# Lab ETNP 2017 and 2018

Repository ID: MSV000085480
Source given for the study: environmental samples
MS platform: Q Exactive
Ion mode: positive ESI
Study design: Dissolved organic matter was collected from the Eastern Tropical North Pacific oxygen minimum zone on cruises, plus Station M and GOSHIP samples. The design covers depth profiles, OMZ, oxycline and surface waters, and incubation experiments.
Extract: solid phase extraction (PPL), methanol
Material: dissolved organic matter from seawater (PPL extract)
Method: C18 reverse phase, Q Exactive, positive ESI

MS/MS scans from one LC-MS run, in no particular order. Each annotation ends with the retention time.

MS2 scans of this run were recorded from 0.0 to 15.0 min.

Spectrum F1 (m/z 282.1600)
**++++ [60-100%]** 282.1601 [C17H20N3O+ (precursor)]
**+++ [25-60%]** 88.0757 [C4H10NO+ loss of C13H10N2]; 195.0916 [C13H11N2+ loss of C4H9NO]
**++ [5-25%]** 189.1022 [C11H13N2O+ loss of C6H7N]
**+ [0-5%]** 92.0494; 145.0759
Spectrum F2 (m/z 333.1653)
**++++ [60-100%]** 83.0493 [C5H7O+]; 128.0705 [C6H10NO2+]; 129.0545 [C6H9O3+]; 301.1399 [C13H21N2O6+ loss of CH4O]
**+++ [25-60%]** 111.0442 [C6H7O2+]; 173.0919 [C7H13N2O3+ loss of C7H12O4]
**++ [5-25%]** 85.0283 [C4H5O2+]; 110.0598 [C6H8NO+]; 157.0970 [C7H13N2O2+ loss of C7H12O5]; 315.1555 [C14H23N2O6+ loss of H2O]
Spectrum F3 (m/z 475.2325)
**++++ [60-100%]** 475.2355 [C26H35O8+ (precursor)]
**++ [5-25%]** 93.0700 [C7H9+]; 105.0700 [C8H9+]; 107.0856 [C8H11+]; 119.0857 [C9H11+]; 133.1013 [C10H13+]; 145.1014 [C11H13+]; 147.0805 [C10H11O+]; 157.1009 [C12H13+]; 161.0965 [C11H13O+]
Spectrum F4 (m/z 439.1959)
**++++ [60-100%]** 255.1384 [C17H19O2+ loss of C5H12O7]; 283.1331; 287.1276 [C17H19O4+ loss of C5H12O5]; 301.1432 [C18H21O4+ loss of C4H10O5]; 315.1590 [C19H23O4+ loss of C3H8O5]; 329.1382 [C19H21O5+ loss of C3H10O4]; 343.1547 [C20H23O5+ loss of C2H8O4]; 361.1648 [C20H25O6+ loss of C2H6O3]; 389.1584 [C21H25O7+ loss of CH6O2]; 439.1969 [C22H31O9+ (precursor)]
Spectrum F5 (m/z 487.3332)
**++++ [60-100%]** 375.2083 [C22H32O3P+ loss of C8H16]
**+++ [25-60%]** 263.0838 [C14H16O3P+]; 319.1461 [C18H24O3P+ loss of C12H24]; 431.2726
**++ [5-25%]** 87.9772; 487.3279 [C30H48O3P+ (precursor)]
**+ [0-5%]** 107.9063; 108.0273; 220.9512
Spectrum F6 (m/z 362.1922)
**++++ [60-100%]** 362.1940 [C15H28N3O7+ (precursor)]
**+++ [25-60%]** 303.1551 [C13H23N2O6+ loss of C2H5NO]; 304.1390 [C13H22NO7+ loss of C2H6N2]
**++ [5-25%]** 88.0758 [C4H10NO+]; 110.0600 [C6H8NO+]; 134.0599 [C8H8NO+]; 152.0708 [C8H10NO2+]; 194.0813 [C10H12NO3+ loss of C5H16N2O4]; 330.1659 [C14H24N3O6+ loss of CH4O]; 345.1653 [C15H25N2O7+ loss of NH3]
Spectrum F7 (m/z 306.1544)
**++++ [60-100%]** 130.0864 [C6H12NO2+ loss of C7H12O5]; 274.1283 [C12H20NO6+ loss of CH4O]
**+++ [25-60%]** 87.0442 [C4H7O2+]; 111.0804 [C7H11O+ loss of C6H13NO6]; 116.0707 [C5H10NO2+ loss of C8H14O5]; 238.1074 [C12H16NO4+ loss of CH8O3]; 256.1183 [C12H18NO5+ loss of CH6O2]
**++ [5-25%]** 88.0757 [C4H10NO+]; 121.0286 [C7H5O2+ loss of C6H19NO5]; 126.0552 [C6H8NO2+ loss of C7H16O5]
Spectrum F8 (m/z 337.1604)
**++++ [60-100%]** 337.1589 [C13H25N2O8+ (precursor)]
**+++ [25-60%]** 305.1352 [C12H21N2O7+ loss of CH4O]; 319.1504 [C13H23N2O7+ loss of H2O]
**++ [5-25%]** 126.0549 [C6H8NO2+]; 210.0760 [C10H12NO4+ loss of C3H13NO4]; 224.0918 [C11H14NO4+ loss of C2H11NO4]; 265.1178 [C13H17N2O4+ loss of H8O4]; 269.1130 [C12H17N2O5+ loss of CH8O3]; 287.1257; 301.1401 [C13H21N2O6+ loss of 2 H2O]
Spectrum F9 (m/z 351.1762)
**++++ [60-100%]** 302.1236 [C13H20NO7+ loss of CH7NO]; 319.1504 [C13H23N2O7+ loss of CH4O]
**+++ [25-60%]** 97.0760 [C5H9N2+]; 98.0600 [C5H8NO+]; 141.1022 [C7H13N2O+]; 224.0917 [C11H14NO4+ loss of C3H13NO4]; 333.1666 [C14H25N2O7+ loss of H2O]; 351.1744 [C14H27N2O8+ (precursor)]
**++ [5-25%]** 206.0812 [C11H12NO3+ loss of C3H15NO5]; 301.1394 [C13H21N2O6+ loss of CH6O2]
Spectrum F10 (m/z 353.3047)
**++++ [60-100%]** 81.0700 [C6H9+]; 95.0855 [C7H11+]; 109.1011 [C8H13+]; 335.2942 [C22H39O2+ loss of H2O]
**+++ [25-60%]** 123.1166 [C9H15+]; 137.1328 [C10H17+]; 321.2784 [C21H37O2+ loss of CH4O]; 353.3031 [C22H41O3+ (precursor)]
**++ [5-25%]** 121.1012 [C9H13+]; 303.2679 [C21H35O+ loss of CH6O2]
Spectrum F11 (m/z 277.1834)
**++++ [60-100%]** 147.0473 [C6H11O2S+ loss of C8H18O]; 165.0580 [C6H13O3S+ loss of C8H16]
**++ [5-25%]** 108.9954 [C2H5O3S+ loss of C12H24]
**+ [0-5%]** 103.0575; 105.0369; 259.1692
Spectrum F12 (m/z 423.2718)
**++++ [60-100%]** 423.2717 [C22H40NaO6+ (precursor)]
**++ [5-25%]** 127.1117 [C8H15O+]; 128.1153; 278.2193
**+ [0-5%]** 81.0700 [C6H9+]; 107.0854 [C8H11+]; 109.1008 [C8H13+]; 121.1009 [C9H13+]; 274.0349; 310.2451
Spectrum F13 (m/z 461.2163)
**++++ [60-100%]** 461.2186 [C25H33O8+ (precursor)]
**++ [5-25%]** 105.0700 [C8H9+]; 107.0857 [C8H11+]; 119.0856 [C9H11+]; 121.1013 [C9H13+]; 147.0805 [C10H11O+]; 171.1168 [C13H15+]; 173.0963 [C12H13O+]; 295.1334 [C19H19O3+ loss of C6H14O5]; 429.1917 [C24H29O7+ loss of CH4O]
Spectrum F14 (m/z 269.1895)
**++++ [60-100%]** 213.1275 [C15H17O+ loss of C4H8]; 227.1431 [C16H19O+ loss of C3H6]; 269.1900 [C19H25O+ (precursor)]
**+++ [25-60%]** 171.0804 [C12H11O+ loss of C7H14]; 228.2323
**++ [5-25%]** 139.0025; 157.0132; 226.1353
**+ [0-5%]** 111.0078; 209.1324

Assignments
F1 (282.1600): Ion C17H20N3O+, likely [M+H]+ of C17H19N3O; structure open. Elutes at 5.4 min.
F2 (333.1653): Ion C14H25N2O7+, likely [M+H]+ of C14H24N2O7; structure open. Elutes at 1.3 min.
F3 (475.2325): Ion formula C26H35O8+; adduct and structure open. Elutes at 9.5 min.
Structure candidates for C26H34O8 [M+H]+, most likely first: Terretonin D, C=C1CC2C3(C)CCC(=O)C(C)(C)C3C(=O)C(O)C2(C)C2C(=O)OC(C)(C(=O)OC)C(=O)C12C: 19%; Terreustoxin E, C=C1CC2C3(C)CCC(=O)C(C)(C)C3C(=O)C(O)C2(C)C2(C(=O)OC)C(=O)C(C)OC(=O)C12C: 8%; other: 73%
F4 (439.1959): Ion formula C22H31O9+; adduct and structure open. Elutes at 7.6 min.
F5 (487.3332): Ion C30H48O3P+, likely [M+H]+ of C30H47O3P; structure open. Elutes at 12.2 min.
Structure candidates for C30H47O3P [M+H]+, most likely first: CCP(=O)(Oc1ccc(C(C)(C)C)cc1C(C)(C)C)Oc1ccc(C(C)(C)C)cc1C(C)(C)C (in silico): 8%; bis(2,4-ditert-butyl-6-methylphenyl) hydrogen phosphite, Cc1cc(C(C)(C)C)cc(C(C)(C)C)c1OP(O)Oc1c(C)cc(C(C)(C)C)cc1C(C)(C)C: 6%; bis(2,4-ditert-butylphenyl) ethyl phosphite, CCOP(Oc1ccc(C(C)(C)C)cc1C(C)(C)C)Oc1ccc(C(C)(C)C)cc1C(C)(C)C: 4%; bis(2,6-ditert-butyl-4-methylphenyl) hydrogen phosphite, Cc1cc(C(C)(C)C)c(OP(O)Oc2c(C(C)(C)C)cc(C)cc2C(C)(C)C)c(C(C)(C)C)c1: 4%; other: 78%
F6 (362.1922): Ion C15H28N3O7+, likely [M+H]+ of C15H27N3O7; structure open. (p = 0.80). Elutes at 0.9 min.
F7 (306.1544): Ion formula probably C13H24NO7+. (p = 0.83). Elutes at 1.6 min.
F8 (337.1604): Ion C13H25N2O8+, likely [M+H]+ of C13H24N2O8; structure open. (p = 0.94). Elutes at 0.7 min.
F9 (351.1762): Ion C14H27N2O8+, likely [M+H]+ of C14H26N2O8; structure open. (p = 0.94). Elutes at 0.9 min.
F10 (353.3047): Ion formula C22H41O3+; adduct and structure open. Elutes at 11.3 min.
F11 (277.1834): Ion C14H29O3S+; neutral C14H28O3S, RDBE 1; structure open. Elutes at 10.1 min.
F12 (423.2718): Ion C22H40NaO6+, likely [M+Na]+ of C22H40O6; structure open. This ion alone may not settle the call. (p = 0.92). Elutes at 11.1 min.
F13 (461.2163): Ion formula C25H33O8+; adduct and structure open. (p = 0.97). Elutes at 8.9 min.
F14 (269.1895): Ion formula C19H25O+; adduct and structure open. Elutes at 10.8 min.
